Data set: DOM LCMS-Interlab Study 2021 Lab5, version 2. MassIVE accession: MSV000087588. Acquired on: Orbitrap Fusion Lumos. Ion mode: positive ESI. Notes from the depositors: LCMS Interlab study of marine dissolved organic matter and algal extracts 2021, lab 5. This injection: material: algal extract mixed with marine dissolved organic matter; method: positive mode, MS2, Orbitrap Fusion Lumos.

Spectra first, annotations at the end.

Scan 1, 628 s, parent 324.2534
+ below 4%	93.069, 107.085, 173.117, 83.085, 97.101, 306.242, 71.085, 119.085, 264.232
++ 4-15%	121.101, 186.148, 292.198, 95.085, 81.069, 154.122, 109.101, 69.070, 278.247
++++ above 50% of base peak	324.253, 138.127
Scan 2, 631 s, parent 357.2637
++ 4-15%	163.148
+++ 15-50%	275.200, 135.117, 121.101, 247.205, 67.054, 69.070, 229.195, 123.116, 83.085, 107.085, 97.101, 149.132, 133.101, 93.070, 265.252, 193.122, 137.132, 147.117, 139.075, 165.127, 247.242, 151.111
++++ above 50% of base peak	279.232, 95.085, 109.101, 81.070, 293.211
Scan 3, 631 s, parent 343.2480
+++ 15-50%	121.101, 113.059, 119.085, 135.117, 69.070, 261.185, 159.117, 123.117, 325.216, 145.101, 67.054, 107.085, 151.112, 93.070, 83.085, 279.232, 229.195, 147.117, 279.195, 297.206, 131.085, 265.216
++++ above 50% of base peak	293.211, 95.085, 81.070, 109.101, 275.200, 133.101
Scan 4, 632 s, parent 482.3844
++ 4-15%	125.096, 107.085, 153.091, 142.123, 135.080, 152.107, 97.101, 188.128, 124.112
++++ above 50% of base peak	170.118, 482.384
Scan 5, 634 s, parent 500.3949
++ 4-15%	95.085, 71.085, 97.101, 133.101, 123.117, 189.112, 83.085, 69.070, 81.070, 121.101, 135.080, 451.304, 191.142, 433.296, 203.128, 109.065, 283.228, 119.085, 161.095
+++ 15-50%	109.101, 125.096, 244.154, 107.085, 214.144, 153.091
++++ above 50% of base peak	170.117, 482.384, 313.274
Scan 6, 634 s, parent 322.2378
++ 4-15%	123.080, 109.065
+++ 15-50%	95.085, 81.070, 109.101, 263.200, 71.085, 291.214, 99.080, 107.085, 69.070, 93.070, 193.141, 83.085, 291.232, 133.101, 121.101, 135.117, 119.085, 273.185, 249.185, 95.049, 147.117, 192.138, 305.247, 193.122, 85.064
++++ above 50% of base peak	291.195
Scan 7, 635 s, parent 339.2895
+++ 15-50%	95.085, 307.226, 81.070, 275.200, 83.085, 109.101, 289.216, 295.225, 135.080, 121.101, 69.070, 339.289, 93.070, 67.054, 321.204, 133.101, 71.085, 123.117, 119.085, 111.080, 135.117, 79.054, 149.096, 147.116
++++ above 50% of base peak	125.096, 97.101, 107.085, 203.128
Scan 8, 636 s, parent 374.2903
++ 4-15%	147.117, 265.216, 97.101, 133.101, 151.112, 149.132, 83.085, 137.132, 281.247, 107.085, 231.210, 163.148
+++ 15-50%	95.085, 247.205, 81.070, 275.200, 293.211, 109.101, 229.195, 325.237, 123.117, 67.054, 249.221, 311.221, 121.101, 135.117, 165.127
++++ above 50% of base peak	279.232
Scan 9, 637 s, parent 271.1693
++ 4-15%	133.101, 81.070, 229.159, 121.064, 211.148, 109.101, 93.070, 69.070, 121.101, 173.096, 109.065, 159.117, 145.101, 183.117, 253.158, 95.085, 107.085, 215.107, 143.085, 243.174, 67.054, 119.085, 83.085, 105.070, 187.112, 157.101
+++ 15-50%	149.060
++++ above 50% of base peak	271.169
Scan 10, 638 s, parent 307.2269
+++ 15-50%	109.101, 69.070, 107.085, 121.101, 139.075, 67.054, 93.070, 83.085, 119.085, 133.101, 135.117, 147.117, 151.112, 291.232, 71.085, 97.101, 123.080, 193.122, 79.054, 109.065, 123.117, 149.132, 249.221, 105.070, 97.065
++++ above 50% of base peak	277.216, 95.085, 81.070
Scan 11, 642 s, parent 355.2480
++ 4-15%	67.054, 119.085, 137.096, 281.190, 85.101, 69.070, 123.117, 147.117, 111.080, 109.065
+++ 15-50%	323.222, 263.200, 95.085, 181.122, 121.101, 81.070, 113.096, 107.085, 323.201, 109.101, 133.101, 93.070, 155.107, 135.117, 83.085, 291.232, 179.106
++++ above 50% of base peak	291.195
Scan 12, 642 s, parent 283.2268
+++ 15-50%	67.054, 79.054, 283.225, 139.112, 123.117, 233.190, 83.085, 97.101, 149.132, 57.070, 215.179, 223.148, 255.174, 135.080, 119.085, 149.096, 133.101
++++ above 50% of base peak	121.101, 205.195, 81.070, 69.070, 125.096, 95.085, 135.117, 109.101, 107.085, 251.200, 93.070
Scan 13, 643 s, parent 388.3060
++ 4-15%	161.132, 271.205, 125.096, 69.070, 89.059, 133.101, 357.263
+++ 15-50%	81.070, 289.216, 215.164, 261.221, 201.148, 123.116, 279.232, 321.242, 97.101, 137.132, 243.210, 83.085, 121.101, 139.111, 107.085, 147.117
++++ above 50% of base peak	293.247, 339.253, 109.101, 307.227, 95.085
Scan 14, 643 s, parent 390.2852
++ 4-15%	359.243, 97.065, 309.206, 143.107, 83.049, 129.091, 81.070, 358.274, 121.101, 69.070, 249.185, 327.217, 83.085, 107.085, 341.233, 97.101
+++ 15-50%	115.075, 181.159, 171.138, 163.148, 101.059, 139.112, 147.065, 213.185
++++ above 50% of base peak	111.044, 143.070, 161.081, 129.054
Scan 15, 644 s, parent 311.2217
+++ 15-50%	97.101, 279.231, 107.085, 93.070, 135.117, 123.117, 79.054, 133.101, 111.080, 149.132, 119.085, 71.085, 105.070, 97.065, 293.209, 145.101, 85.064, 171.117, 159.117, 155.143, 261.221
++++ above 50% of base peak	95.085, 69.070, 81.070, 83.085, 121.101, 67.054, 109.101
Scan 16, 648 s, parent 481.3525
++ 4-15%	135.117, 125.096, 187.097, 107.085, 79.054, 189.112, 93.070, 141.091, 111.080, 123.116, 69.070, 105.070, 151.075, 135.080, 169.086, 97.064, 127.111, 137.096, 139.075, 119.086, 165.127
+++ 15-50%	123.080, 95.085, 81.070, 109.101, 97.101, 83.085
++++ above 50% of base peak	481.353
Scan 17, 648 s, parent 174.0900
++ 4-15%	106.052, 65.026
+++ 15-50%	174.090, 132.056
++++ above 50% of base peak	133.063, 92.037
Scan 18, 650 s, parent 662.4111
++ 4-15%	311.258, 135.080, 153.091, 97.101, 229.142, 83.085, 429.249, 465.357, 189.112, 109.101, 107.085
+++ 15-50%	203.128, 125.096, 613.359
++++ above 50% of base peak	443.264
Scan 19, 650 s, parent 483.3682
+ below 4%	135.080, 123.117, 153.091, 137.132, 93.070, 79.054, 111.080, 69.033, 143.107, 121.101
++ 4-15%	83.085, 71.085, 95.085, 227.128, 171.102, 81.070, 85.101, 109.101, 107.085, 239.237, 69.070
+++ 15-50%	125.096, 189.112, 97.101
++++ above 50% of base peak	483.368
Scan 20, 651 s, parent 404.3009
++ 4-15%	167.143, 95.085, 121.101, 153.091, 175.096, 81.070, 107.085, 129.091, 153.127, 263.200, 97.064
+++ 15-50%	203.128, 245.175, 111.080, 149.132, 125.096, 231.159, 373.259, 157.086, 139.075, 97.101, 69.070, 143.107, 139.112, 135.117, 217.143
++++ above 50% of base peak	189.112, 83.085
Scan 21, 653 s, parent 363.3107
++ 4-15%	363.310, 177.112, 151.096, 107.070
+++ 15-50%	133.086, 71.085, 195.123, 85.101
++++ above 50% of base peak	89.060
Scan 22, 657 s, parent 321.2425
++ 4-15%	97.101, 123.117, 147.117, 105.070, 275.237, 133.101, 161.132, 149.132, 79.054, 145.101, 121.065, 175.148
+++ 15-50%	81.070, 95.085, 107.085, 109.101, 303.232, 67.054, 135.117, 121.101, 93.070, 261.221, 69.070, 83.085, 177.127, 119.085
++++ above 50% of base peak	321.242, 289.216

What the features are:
1 (324.2534): The ion is C19H34NO3+.
2 (357.2637): Likely formula C20H36O5 ([M+H]+, ion C20H37O5+). Estimated probability 0.93.
3 (343.2480): Likely formula C19H34O5 ([M+H]+, ion C19H35O5+). Estimated probability 0.94.
4 (482.3844): The ion is C28H52NO5+. Another ion of the same compound would help confirm this. Estimated probability 0.92.
5 (500.3949): Likely formula C28H53NO6 ([M+H]+, ion C28H54NO6+). Class: Glycerolipids. Estimated probability 0.94.
6 (322.2378): The ion is C19H32NO3+. Estimated probability 1.00.
7 (339.2895): The ion is C21H39O3+.
8 (374.2903): Likely formula C20H36O5 ([M+NH4]+, ion C20H40NO5+).
9 (271.1693): The ion is C18H23O2+.
10 (307.2269): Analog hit: FA 18:4 | [M+H]+ | delta +30.0106 | +CH2O. Likely C19H30O3, observed as [M+H]+. The scaffold is a hypothesis. Co-elutes with 7, which gives this ion as a fragment: possibly formed in the source.
11 (355.2480): Likely formula C20H34O5 ([M+H]+, ion C20H35O5+).
12 (283.2268): The ion is C17H31O3+.
13 (388.3060): The ion is C21H42NO5+.
14 (390.2852): The ion is C20H40NO6+. Class: Fatty Acyls. Estimated probability 1.00.
15 (311.2217): The ion is C18H31O4+. Estimated probability 1.00.
16 (481.3525): Best ion formula, uncertain: C28H49O6+. Estimated probability 0.86.
17 (174.0900): Unknown.
18 (662.4111): Likely formula C33H56O12 ([M+NH4]+, ion C33H60NO12+). Estimated probability 0.97.
Chance of each structure for C33H56O12 [M+NH4]+: COC(=O)CCCCCCCC(=O)OCC(COC(=O)CCCCCCCC(=O)OC)OC(=O)CCCCCCCC(=O)OC (in silico) 17%; none of these 83%
19 (483.3682): The ion is best explained as C28H51O6+.
20 (404.3009): Likely formula C21H38O6 ([M+NH4]+, ion C21H42NO6+).
21 (363.3107): The ion is C20H43O5+. Class: Organooxygen compounds. Estimated probability 1.00.
22 (321.2425): The ion is C20H33O3+. Estimated probability 1.00.
